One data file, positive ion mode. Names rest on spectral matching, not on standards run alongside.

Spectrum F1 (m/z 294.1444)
{"peak_list": {"120.0807": [999, "C8H10N+ (loss of C6H10N2O4)"],"147.0763": [394, "C5H11N2O3+ (loss of C9H9NO)"],"130.0498": [315, "C5H8NO3+ (loss of C9H12N2O)"],"84.0443": [235, "C4H6NO+"],"84.0807": [227, "C5H10N+"],"294.1447": [139, "C14H20N3O4+ (precursor)"],"103.0541": 73,"277.1188": [47, "C14H17N2O4+ (loss of NH3)"],"101.0709": [41, "C4H9N2O+ (loss of C10H11NO3)"],"91.0697": 38,"58.0651": 36,"162.0763": 33,"165.1017": [32, "C9H13N2O+ (loss of C5H7NO3)"],"85.0452": 30,"57.0621": 24}}
-> [M+H]+ of C14H19N3O4. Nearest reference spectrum Phe-Gln, NC(=O)CCC(NC(=O)C(N)Cc1ccccc1)C(=O)O; the fit is partial, so an isomer is as likely. Belongs to Organic acids and derivatives > Carboxylic acids and derivatives. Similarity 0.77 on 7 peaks. Eluted at 1.2 min.

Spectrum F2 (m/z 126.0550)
{"peak_list": {"126.0549": [999, "C6H8NO2+ (precursor)"],"108.0442": [581, "C6H6NO+ (loss of H2O)"],"84.9596": 457,"84.0443": [204, "C4H6NO+ (loss of C2H2O)"],"80.0494": [164, "C5H6N+ (loss of CH2O2)"],"102.9702": 130,"98.0601": [84, "C5H8NO+ (loss of CO)"],"56.9649": 65,"81.0334": [58, "C5H5O+ (loss of CH3NO)"],"120.9806": 45,"70.0651": [45, "C4H8N+ (loss of C2O2)"],"84.0808": 44,"55.0544": [41, "C4H7+ (loss of C2HNO2)"],"109.0282": [29, "C6H5O2+ (loss of NH3)"],"57.9350": 27,"91.9460": 25,"56.0497": [25, "C3H6N+ (loss of C3H2O2)"]}}
-> The ion is C6H8NO2+. Likely class: Phenols. Possibly formed in the source. Eluted at 1.2 min.

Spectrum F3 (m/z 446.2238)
{"peak_list": {"86.0963": [999, "C5H12N+"],"204.0979": [461, "C7H14N3O4+"],"133.0608": [447, "C4H9N2O3+"],"243.1330": [353, "C11H19N2O4+"],"215.1389": [317, "C10H19N2O3+"],"102.0550": [217, "C4H8NO2+"],"314.1715": [132, "C14H24N3O5+ (loss of C4H8N2O3)"],"187.0722": 125,"84.0445": [122, "C4H6NO+"],"87.0555": [79, "C3H7N2O+"],"84.0810": [60, "C5H10N+"],"88.0393": [54, "C3H6NO2+"],"208.9992": 50,"133.8509": 46}}
-> C18H32N5O8+; most likely C18H31N5O8 as [M+H]+. No structure assigned. Eluted at 1.2 min.

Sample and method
Organism or sample type: Mus musculus
MS platform: Q Exactive
Preparation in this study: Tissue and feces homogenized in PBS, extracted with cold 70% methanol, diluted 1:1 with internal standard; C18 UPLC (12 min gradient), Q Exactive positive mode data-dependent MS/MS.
Sample: extract: 70% methanol; material: gallbladder
Project: BAAT knockout mouse metabolome
Keywords: Mouse, bile acid, BAAT
